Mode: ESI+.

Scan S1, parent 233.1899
{55.0549, 6} (C4H7+);
{67.0549, 16} (C5H7+);
{69.0704, 5} (C5H9+);
{79.0547, 12} (C6H7+);
{81.0703, 27} (C6H9+);
{83.0858, 5} (C6H11+);
{91.0547, 10} (C7H7+);
{93.0705, 16} (C7H9+);
{95.0859, 36} (C7H11+);
{97.0646, 4} (C6H9O+);
{105.0701, 7} (C8H9+);
{107.0859, 21} (C8H11+);
{109.0648, 5} (C7H9O+);
{109.1014, 15} (C8H13+);
{119.0857, 19} (C9H11+);
{121.1010, 24} (C9H13+);
{123.0802, 4} (C8H11O+);
{123.1166, 6} (C9H15+);
{131.0856, 12} (C10H11+);
{133.1011, 29} (C10H13+);
{135.1163, 15} (C10H15+ (C6H10O lost));
{137.0957, 13} (C9H13O+ (C7H12 lost));
{145.1013, 21} (C11H13+ (C5H12O lost));
{147.1168, 13} (C11H15+ (C5H10O lost));
{149.1320, 7} (C11H17+ (C5H8O lost));
{151.1121, 7} (C10H15O+ (C6H10 lost));
{159.1163, 12} (C12H15+ (C4H10O lost));
{173.1322, 9} (C13H17+ (C3H8O lost));
{175.1476, 3} (C13H19+ (C3H6O lost));
{187.1477, 7} (C14H19+ (C2H6O lost));
{215.1793, 48} (C16H23+ (H2O lost));
{233.1900, 100} (precursor)
Annotation?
The ion is C16H25O+. (p = 1.00). Retention 11.5 min.

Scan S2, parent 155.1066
{51.9404, 2};
{55.0186, 2};
{55.0551, 9} (C4H7+);
{57.0342, 8} (C3H5O+ (C6H10O lost));
{57.0705, 11} (C4H9+ (C5H6O2 lost));
{67.0548, 23} (C5H7+ (C4H8O2 lost));
{68.9977, 27} (C3HO2+ (C6H14 lost));
{69.0340, 3} (C4H5O+ (C5H10O lost));
{69.0705, 11} (C5H9+ (C4H6O2 lost));
{71.0134, 72} (C3H3O2+ (C6H12 lost));
{71.0496, 6} (C4H7O+ (C5H8O lost));
{71.0860, 5} (C5H11+ (C4H4O2 lost));
{72.9378, 17};
{79.0547, 3};
{81.0341, 9} (C5H5O+ (C4H10O lost));
{81.0704, 8} (C6H9+ (C3H6O2 lost));
{83.0858, 3} (C6H11+ (C3H4O2 lost));
{85.0286, 4} (C4H5O2+ (C5H10 lost));
{85.1015, 3};
{90.9483, 8};
{93.0703, 3} (C7H9+ (C2H6O2 lost));
{95.0494, 3};
{95.0860, 11} (C7H11+ (C2H4O2 lost));
{97.0653, 2};
{98.9844, 6};
{99.0445, 28} (C5H7O2+ (C4H8 lost));
{109.1016, 8} (C8H13+ (CH2O2 lost));
{111.0449, 2};
{113.0600, 39} (C6H9O2+ (C3H6 lost));
{113.9639, 24};
{119.0856, 2};
{127.0758, 2};
{131.9744, 21};
{137.0963, 3} (C9H13O+ (H2O lost));
{155.1067, 100} (precursor)
What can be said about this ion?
The ion is C9H15O2+. (p = 0.99). Retention 11.5 min.

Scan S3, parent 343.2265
{67.0549, 20} (C5H7+);
{69.0705, 24} (C5H9+);
{79.0546, 18} (C6H7+);
{81.0705, 46} (C6H9+);
{91.0542, 22} (C7H7+);
{93.0702, 100} (C7H9+);
{95.0493, 18} (C6H7O+);
{95.0859, 60} (C7H11+);
{105.0701, 57} (C8H9+);
{107.0858, 62} (C8H11+);
{109.1015, 33} (C8H13+);
{111.0444, 25} (C6H7O2+);
{119.0857, 55} (C9H11+);
{121.1014, 41} (C9H13+);
{131.0858, 33} (C10H11+);
{133.0649, 22} (C9H9O+);
{133.1013, 51} (C10H13+);
{137.0598, 16} (C8H9O2+);
{143.0856, 29} (C11H11+);
{145.1012, 54} (C11H13+);
{147.1167, 20} (C11H15+);
{157.1012, 77} (C12H13+);
{159.1169, 53} (C12H15+);
{171.1167, 49} (C13H15+);
{173.1326, 37} (C13H17+);
{175.1480, 18} (C13H19+);
{183.1167, 23} (C14H15+);
{185.1324, 34} (C14H17+);
{187.1480, 20} (C14H19+);
{197.1327, 31} (C15H17+);
{199.1479, 35} (C15H19+);
{209.1319, 22};
{225.1634, 25} (C17H21+);
{239.1795, 19} (C18H23+);
{325.2154, 31};
{343.2251, 18} (precursor)
Identity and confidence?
The ion is C22H31O3+. (p = 1.00). Retention 11.2 min.

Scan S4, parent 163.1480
{55.0548, 5} (C4H7+);
{57.0705, 5} (C4H9+);
{58.0131, 1};
{67.0547, 4};
{69.0705, 21} (C5H9+ (C7H10 lost));
{79.0547, 12} (C6H7+ (C6H12 lost));
{80.9456, 3};
{81.0703, 34} (C6H9+ (C6H10 lost));
{83.0861, 8} (C6H11+ (C6H8 lost));
{91.0547, 2};
{93.0703, 32} (C7H9+ (C5H10 lost));
{95.0859, 24} (C7H11+ (C5H8 lost));
{105.0700, 6} (C8H9+ (C4H10 lost));
{106.9666, 4};
{107.0858, 100} (C8H11+ (C4H8 lost));
{116.9663, 6};
{117.0698, 2};
{119.0854, 2};
{121.0649, 8};
{121.1013, 35} (C9H13+ (C3H6 lost));
{123.0808, 2};
{124.9768, 5};
{131.9751, 2};
{135.0806, 6};
{135.1168, 14} (C10H15+ (C2H4 lost));
{139.9822, 10};
{145.0642, 3};
{145.1014, 3};
{163.1480, 91} (precursor)
What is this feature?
The ion is C12H19+. (p = 1.00). Retention 11.2 min.

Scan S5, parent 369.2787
{69.0705, 10} (C5H9+);
{81.0704, 58} (C6H9+);
{85.0653, 18} (C5H9O+);
{93.0704, 19} (C7H9+);
{95.0859, 46} (C7H11+);
{99.0445, 11} (C5H7O2+);
{105.0702, 26} (C8H9+);
{107.0858, 36} (C8H11+);
{109.0653, 11} (C7H9O+);
{109.1014, 25} (C8H13+);
{119.0857, 31} (C9H11+);
{121.1013, 37} (C9H13+);
{123.1172, 10} (C9H15+);
{127.0755, 14} (C7H11O2+);
{131.0856, 18} (C10H11+);
{133.1014, 21} (C10H13+);
{135.1169, 16} (C10H15+);
{143.0856, 11} (C11H11+);
{145.1013, 37} (C11H13+);
{147.1167, 24} (C11H15+);
{157.1012, 20} (C12H13+);
{159.1169, 40} (C12H15+);
{161.1324, 28} (C12H17+);
{171.1168, 22} (C13H15+);
{173.1324, 41} (C13H17+);
{175.1476, 11} (C13H19+);
{185.1324, 27} (C14H17+);
{187.1480, 45} (C14H19+);
{199.1480, 30} (C15H19+);
{201.1634, 23} (C15H21+);
{213.1635, 18} (C16H21+);
{227.1794, 25} (C17H23+);
{229.1950, 29} (C17H25+);
{241.1949, 10} (C18H25+);
{255.2105, 20} (C19H27+);
{369.2786, 100} (precursor)
Which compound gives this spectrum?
The ion is C25H37O2+. This ion alone may not settle the call. (p = 0.98). Retention 11.5 min.

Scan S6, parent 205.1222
{81.0705, 1};
{93.0704, 1};
{95.0859, 1};
{105.0704, 2} (C8H9+);
{107.0858, 1};
{117.0700, 1} (C9H9+ (C4H8O2 lost));
{119.0858, 2} (C9H11+ (C4H6O2 lost));
{121.1015, 1} (C9H13+ (C4H4O2 lost));
{130.0780, 1};
{131.0857, 1};
{135.0805, 5} (C9H11O+ (C4H6O lost));
{135.1168, 1};
{137.0962, 1};
{145.1011, 15} (C11H13+ (C2H4O2 lost));
{147.1169, 1};
{149.0963, 2} (C10H13O+ (C3H4O lost));
{149.1324, 1};
{151.0751, 2} (C9H11O2+ (C4H6 lost));
{155.0855, 1};
{158.0727, 2};
{159.0802, 1};
{159.1168, 2} (C12H15+ (CH2O2 lost));
{162.1037, 1};
{163.0756, 2} (C10H11O2+ (C3H6 lost));
{163.1117, 1};
{172.0888, 1};
{173.0961, 34} (C12H13O+ (CH4O lost));
{174.1040, 9} (C12H14O+•);
{175.0755, 5} (C11H11O2+ (C2H6 lost));
{175.1116, 3} (C12H15O+ (CH2O lost));
{176.0834, 1};
{177.0908, 1};
{177.1274, 6} (C12H17O+ (CO lost));
{187.1116, 1} (C13H15O+ (H2O lost));
{190.0988, 29} (C12H14O2+•);
{205.1223, 100} (precursor)
Best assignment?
The ion is C13H17O2+. (p = 1.00). Retention 11.4 min.

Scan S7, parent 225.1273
{55.0548, 2} (C4H7+);
{67.0548, 5} (C5H7+);
{69.0341, 3} (C4H5O+);
{69.0704, 3} (C5H9+);
{81.0704, 10} (C6H9+);
{83.0862, 3} (C6H11+);
{93.0701, 2};
{95.0859, 14} (C7H11+);
{97.1015, 5};
{105.0702, 11} (C8H9+);
{109.1014, 9} (C8H13+);
{117.0700, 6} (C9H9+);
{123.1169, 5};
{133.0649, 9} (C9H9O+ (C7H8 lost));
{145.0646, 2};
{146.0727, 2};
{155.0857, 3} (C12H11+ (C4H6O lost));
{169.1012, 4} (C13H13+ (C3H4O lost));
{179.1796, 4};
{181.0644, 2};
{181.1010, 2} (C14H13+ (C2H4O lost));
{182.0724, 2};
{182.1091, 6} (C14H14+•);
{183.0803, 3} (C13H11O+ (C3H6 lost));
{183.1167, 3} (C14H15+ (C2H2O lost));
{189.1640, 3};
{192.0933, 17} (C15H12+•);
{195.0804, 16} (C14H11O+ (C2H6 lost));
{196.0880, 6} (C14H12O+•);
{197.0966, 5} (C14H13O+ (C2H4 lost));
{197.1323, 10} (C15H17+ (CO lost));
{207.1167, 27} (C16H15+ (H2O lost));
{207.1752, 3};
{209.0970, 2};
{210.1038, 52} (C15H14O+•);
{225.1272, 100} (precursor)
Which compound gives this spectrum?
The ion is C16H17O+. (p = 0.99). Retention 11.3 min.

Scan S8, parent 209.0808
{55.0551, 3};
{65.0391, 12} (C5H5+);
{67.0549, 7} (C5H7+);
{69.0341, 24} (C4H5O+);
{79.0549, 6} (C6H7+);
{81.0703, 6} (C6H9+);
{83.0497, 15} (C5H7O+);
{91.0548, 11} (C7H7+);
{93.0340, 34} (C6H5O+);
{93.0700, 8} (C7H9+);
{95.0496, 12} (C6H7O+);
{95.0862, 5} (C7H11+);
{97.0290, 5} (C5H5O2+);
{103.0546, 2};
{105.0704, 10} (C8H9+);
{107.0858, 17} (C8H11+);
{109.0649, 7} (C7H9O+);
{109.1016, 2};
{111.0443, 20} (C6H7O2+ (C5H6O2 lost));
{111.0807, 2};
{117.0702, 13} (C9H9+ (C2H4O4 lost));
{119.0857, 27} (C9H11+ (C2H2O4 lost));
{121.0286, 44} (C7H5O2+ (C4H8O2 lost));
{121.0650, 6} (C8H9O+ (C3H4O3 lost));
{123.0811, 3};
{135.0806, 41} (C9H11O+ (C2H2O3 lost));
{137.0966, 3};
{139.0390, 100} (C7H7O3+ (C4H6O lost));
{139.0751, 2};
{145.0647, 14} (C10H9O+ (CH2O2 + H2O lost));
{147.0805, 8} (C10H11O+ (CH2O3 lost));
{149.0603, 4} (C9H9O2+ (C2H4O2 lost));
{163.0754, 38} (C10H11O2+ (CH2O2 lost));
{181.0862, 6} (C10H13O3+ (CO lost));
{191.0704, 6} (C11H11O3+ (H2O lost));
{203.9376, 10}
Annotation?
The ion is C11H13O4+. (p = 0.99). Retention 11.5 min.

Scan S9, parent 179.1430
{59.0498, 3} (C3H7O+);
{67.0548, 4} (C5H7+);
{68.0358, 1};
{69.0704, 2};
{79.0545, 2};
{81.0704, 12} (C6H9+ (C6H10O lost));
{91.0546, 3} (C7H7+ (C5H12O lost));
{93.0704, 15} (C7H9+ (C5H10O lost));
{95.0497, 2};
{95.0860, 17} (C7H11+ (C5H8O lost));
{105.0702, 18} (C8H9+ (C4H10O lost));
{107.0857, 3} (C8H11+ (C4H8O lost));
{109.1015, 6} (C8H13+ (C4H6O lost));
{119.0858, 26} (C9H11+ (C3H8O lost));
{121.1014, 46} (C9H13+ (C3H6O lost));
{123.0807, 36} (C8H11O+ (C4H8 lost));
{133.1015, 9} (C10H13+ (C2H6O lost));
{135.1164, 3} (C10H15+ (C2H4O lost));
{137.0963, 8} (C9H13O+ (C3H6 lost));
{141.0907, 4};
{161.0964, 3};
{161.1325, 67} (C12H17+ (H2O lost));
{179.1431, 100} (precursor)
Identity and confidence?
Ion C12H19O+, likely [M+H]+ of C12H18O; structure open. (p = 0.88). Retention 11.4 min.

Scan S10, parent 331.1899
{69.0705, 11} (C5H9+);
{83.0860, 4} (C6H11+);
{93.0703, 5} (C7H9+);
{95.0860, 6} (C7H11+);
{105.0702, 4} (C8H9+);
{107.0858, 7} (C8H11+);
{109.1015, 4} (C8H13+);
{113.0236, 26} (C5H5O3+);
{119.0857, 5} (C9H11+);
{121.0650, 4} (C8H9O+);
{121.1013, 9} (C9H13+);
{123.0442, 6} (C7H7O2+);
{123.1170, 6} (C9H15+);
{135.1169, 7} (C10H15+);
{145.1012, 6} (C11H13+);
{149.0599, 7} (C9H9O2+);
{149.0961, 13} (C10H13O+);
{159.1170, 5} (C12H15+);
{161.1325, 24} (C12H17+);
{163.1116, 11} (C11H15O+);
{167.0701, 10} (C9H11O3+);
{173.1325, 9} (C13H17+);
{175.1483, 4} (C13H19+);
{177.0546, 12} (C10H9O3+);
{177.1638, 10} (C13H21+);
{201.0911, 5} (C13H13O2+);
{203.1075, 6} (C13H15O2+);
{203.1429, 15} (C14H19O+);
{215.1071, 5} (C14H15O2+);
{218.1671, 19} (C15H22O+•);
{219.1743, 14} (C15H23O+);
{243.1015, 28} (C15H15O3+ (C5H12O lost));
{257.1171, 8} (C16H17O3+ (C4H10O lost));
{271.1690, 52} (C18H23O2+ (C2H4O2 lost));
{313.1795, 32};
{331.1901, 100} (precursor)
What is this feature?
The ion is C20H27O4+. (p = 0.99). Retention 11.2 min.

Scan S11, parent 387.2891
{69.0706, 19} (C5H9+);
{81.0705, 100} (C6H9+);
{85.0653, 47} (C5H9O+);
{93.0704, 42} (C7H9+);
{95.0860, 77} (C7H11+);
{99.0809, 18} (C6H11O+);
{105.0704, 43} (C8H9+);
{107.0858, 73} (C8H11+);
{109.0650, 19} (C7H9O+);
{109.1016, 45} (C8H13+);
{119.0858, 68} (C9H11+);
{121.1014, 85} (C9H13+);
{127.0756, 23} (C7H11O2+);
{131.0858, 19} (C10H11+);
{133.1014, 54} (C10H13+);
{135.1171, 41} (C10H15+);
{145.1013, 46} (C11H13+);
{147.1169, 58} (C11H15+);
{149.1326, 21} (C11H17+);
{157.1015, 20} (C12H13+);
{159.1169, 58} (C12H15+);
{161.1326, 79} (C12H17+);
{171.1169, 23} (C13H15+);
{173.1326, 51} (C13H17+);
{175.1485, 19} (C13H19+);
{185.1327, 24} (C14H17+);
{187.1482, 65} (C14H19+);
{189.1637, 20} (C14H21+);
{199.1481, 23} (C15H19+);
{201.1636, 30} (C15H21+);
{213.1642, 20} (C16H21+);
{215.1793, 18} (C16H23+);
{229.1951, 22} (C17H25+);
{329.2472, 20};
{369.2787, 52} (C25H37O2+ (H2O lost));
{387.2884, 36} (precursor)
Annotation?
The ion is C25H39O3+. Likely class: Prenol lipids. (p = 1.00). Retention 11.5 min.

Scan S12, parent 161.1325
{55.0549, 4} (C4H7+);
{57.9326, 1};
{67.0549, 4} (C5H7+ (C7H10 lost));
{69.0706, 6} (C5H9+ (C7H8 lost));
{79.0547, 3} (C6H7+ (C6H10 lost));
{80.9205, 1};
{81.0704, 16} (C6H9+ (C6H8 lost));
{88.0222, 2};
{91.0546, 9} (C7H7+ (C5H10 lost));
{93.0704, 8} (C7H9+ (C5H8 lost));
{95.0859, 2};
{105.0702, 55} (C8H9+ (C4H8 lost));
{107.0856, 3};
{119.0857, 64} (C9H11+ (C3H6 lost));
{121.1017, 1};
{131.0853, 2};
{133.0648, 10};
{133.1013, 33} (C10H13+ (C2H4 lost));
{136.1091, 1};
{143.0859, 1};
{145.1018, 1};
{146.1085, 1};
{159.1171, 2};
{161.1324, 100} (precursor)
Which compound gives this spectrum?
The ion is C12H17+. (p = 0.99) Possibly an in-source product of S9. Retention 11.4 min.

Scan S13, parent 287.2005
{67.0549, 10} (C5H7+);
{69.0705, 62} (C5H9+);
{81.0704, 10} (C6H9+);
{83.0861, 10} (C6H11+);
{93.0704, 15} (C7H9+);
{95.0860, 31} (C7H11+);
{105.0703, 13} (C8H9+);
{107.0858, 18} (C8H11+);
{109.1015, 36} (C8H13+);
{111.0807, 9} (C7H11O+);
{113.0600, 10} (C6H9O2+);
{119.0858, 27} (C9H11+);
{121.1013, 15} (C9H13+);
{123.1170, 9} (C9H15+);
{131.0858, 9} (C10H11+);
{133.1013, 19} (C10H13+);
{135.1169, 8} (C10H15+);
{145.1012, 18} (C11H13+);
{147.1168, 15} (C11H15+);
{157.1012, 14} (C12H13+);
{159.1168, 27} (C12H15+);
{161.1325, 12} (C12H17+);
{171.1168, 21} (C13H15+);
{173.1326, 25} (C13H17+);
{175.1482, 18} (C13H19+);
{185.1325, 16} (C14H17+);
{187.1483, 10} (C14H19+);
{188.1559, 20} (C14H20+•);
{199.1477, 9} (C15H19+ (C4H8O2 lost));
{205.1223, 26} (C13H17O2+ (C6H10 lost));
{213.1632, 8};
{217.1223, 26} (C14H17O2+ (C5H10 lost));
{219.1380, 9} (C14H19O2+ (C5H8 lost));
{231.1379, 37} (C15H19O2+ (C4H8 lost));
{241.1950, 10} (C18H25+ (CH2O2 lost));
{287.2003, 100} (precursor)
Annotation?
The ion is C19H27O2+. (p = 1.00). Retention 11.5 min.

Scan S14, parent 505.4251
{55.0549, 17} (C4H7+);
{57.0705, 14} (C4H9+);
{67.0549, 67} (C5H7+);
{69.0705, 36} (C5H9+);
{71.0866, 9} (C5H11+);
{74.0970, 12};
{79.0552, 8} (C6H7+);
{81.0704, 100} (C6H9+);
{83.0860, 24} (C6H11+);
{93.0703, 21} (C7H9+);
{95.0859, 85} (C7H11+);
{97.0655, 9} (C6H9O+);
{97.1016, 22} (C7H13+);
{105.0708, 7} (C8H9+);
{107.0858, 18} (C8H11+);
{109.1014, 47} (C8H13+);
{119.0858, 13} (C9H11+);
{121.1014, 23} (C9H13+);
{123.1169, 28} (C9H15+);
{131.0865, 8} (C10H11+);
{133.1020, 9} (C10H13+);
{135.1170, 17} (C10H15+);
{137.1326, 16} (C10H17+);
{147.1179, 10} (C11H15+);
{149.1335, 10} (C11H17+);
{151.1490, 9} (C11H19+);
{173.1335, 10} (C13H17+);
{217.7526, 9};
{265.2176, 11} (C17H29O2+);
{279.2327, 15} (C18H31O2+);
{335.2953, 8} (C22H39O2+);
{349.3120, 11} (C23H41O2+);
{363.3239, 13};
{469.4046, 11} (C32H53O2+ (2 H2O lost));
{487.4137, 19};
{505.4249, 64} (precursor)
Identity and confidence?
The ion is C32H57O4+. (p = 0.98). Retention 11.3 min.

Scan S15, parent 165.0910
{67.0548, 5} (C5H7+ (C5H6O2 lost));
{79.0548, 15} (C6H7+ (C4H6O2 lost));
{81.0704, 4} (C6H9+ (C4H4O2 lost));
{91.0547, 14} (C7H7+ (C3H6O2 lost));
{93.0703, 2};
{95.0496, 15} (C6H7O+ (C4H6O lost));
{95.0860, 4};
{105.0702, 13} (C8H9+ (C2H4O2 lost));
{107.0493, 2};
{107.0859, 25} (C8H11+ (C2H2O2 lost));
{109.0649, 6} (C7H9O+ (C3H4O lost));
{109.1019, 5} (C8H13+ (C2O2 lost));
{115.0545, 4} (C9H7+ (CH6O2 lost));
{117.0697, 3};
{119.0603, 3};
{119.0855, 4};
{121.1012, 1};
{122.0728, 3};
{123.0805, 1};
{135.0805, 100} (C9H11O+ (CH2O lost));
{137.0962, 21} (C9H13O+ (CO lost));
{141.9700, 3};
{147.0802, 2};
{147.1164, 4};
{153.0908, 8};
{163.0866, 6};
{165.0910, 51}
Annotation?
The ion is C10H13O2+. (p = 1.00). Retention 11.4 min.

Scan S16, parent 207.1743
{55.0549, 20} (C4H7+);
{57.0705, 6} (C4H9+);
{67.0549, 28} (C5H7+);
{69.0704, 18} (C5H9+);
{79.0547, 9} (C6H7+);
{81.0703, 46} (C6H9+);
{83.0861, 16} (C6H11+);
{91.0547, 12} (C7H7+);
{93.0703, 11} (C7H9+);
{95.0859, 52} (C7H11+);
{97.1016, 17} (C7H13+);
{105.0699, 13} (C8H9+);
{107.0857, 20} (C8H11+);
{109.1016, 43} (C8H13+ (C6H10O lost));
{119.0857, 16} (C9H11+ (C5H12O lost));
{121.1012, 16} (C9H13+ (C5H10O lost));
{123.1172, 17} (C9H15+ (C5H8O lost));
{124.1037, 4};
{133.1014, 31} (C10H13+ (C4H10O lost));
{135.1171, 14} (C10H15+ (C4H8O lost));
{137.0959, 12} (C9H13O+ (C5H10 lost));
{147.1176, 21} (C11H15+ (C3H8O lost));
{149.1329, 6} (C11H17+ (C3H6O lost));
{151.1121, 10} (C10H15O+ (C4H8 lost));
{161.1329, 12} (C12H17+ (C2H6O lost));
{189.1637, 71} (C14H21+ (H2O lost));
{192.0933, 35};
{207.1745, 100} (precursor)
Best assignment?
The ion is C14H23O+. (p = 1.00). Retention 11.3 min.

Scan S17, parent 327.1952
{69.0341, 21} (C4H5O+);
{79.0548, 22} (C6H7+);
{81.0704, 21} (C6H9+);
{83.0497, 32} (C5H7O+);
{91.0548, 26} (C7H7+);
{93.0703, 49} (C7H9+);
{105.0703, 40} (C8H9+);
{107.0859, 39} (C8H11+);
{109.0651, 26} (C7H9O+);
{109.1015, 23} (C8H13+);
{117.0702, 17} (C9H9+);
{119.0858, 65} (C9H11+);
{121.0650, 81} (C8H9O+);
{121.1013, 34} (C9H13+);
{131.0857, 27} (C10H11+);
{133.1013, 20} (C10H13+);
{135.0806, 46} (C9H11O+);
{137.0962, 100} (C9H13O+);
{143.0855, 17} (C11H11+);
{145.1012, 47} (C11H13+);
{147.0805, 50} (C10H11O+);
{147.1168, 23} (C11H15+);
{149.0961, 67} (C10H13O+);
{159.0806, 82} (C11H11O+);
{159.1167, 20} (C12H15+);
{161.0962, 19} (C11H13O+);
{171.1168, 15} (C13H15+);
{173.0962, 53} (C12H13O+);
{173.1324, 22} (C13H17+);
{187.1119, 26} (C13H15O+);
{189.1273, 30} (C13H17O+);
{197.1323, 26} (C15H17+);
{201.1275, 22} (C14H17O+);
{210.1039, 22} (C15H14O+•);
{211.1117, 26} (C15H15O+);
{225.1274, 92} (C16H17O+)
Best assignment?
The ion is C21H27O3+. (p = 0.99). Retention 11.3 min.

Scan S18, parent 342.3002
{56.0003, 4};
{57.0705, 10} (C4H9+);
{73.0475, 7};
{74.0970, 100} (C4H12N+);
{91.0579, 12};
{126.8293, 5};
{140.0161, 5};
{217.9211, 24};
{236.8868, 4};
{276.7872, 4};
{303.3225, 5}
Annotation?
The ion is C20H40NO3+. (p = 1.00). Retention 11.5 min.

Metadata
Organism: Synechococcus elongatus PCC 7942
Mass spectrometer: Q Exactive HF
Preparation in this study: Shaking flask cultures centrifuged; supernatant extracted by SPE, cell pellet extracted with 80% methanol; Q Exactive HF non-targeted LC-MS/MS.
Setting: shaking flask culture
Material: culture supernatant
Extract: solid phase extraction
Data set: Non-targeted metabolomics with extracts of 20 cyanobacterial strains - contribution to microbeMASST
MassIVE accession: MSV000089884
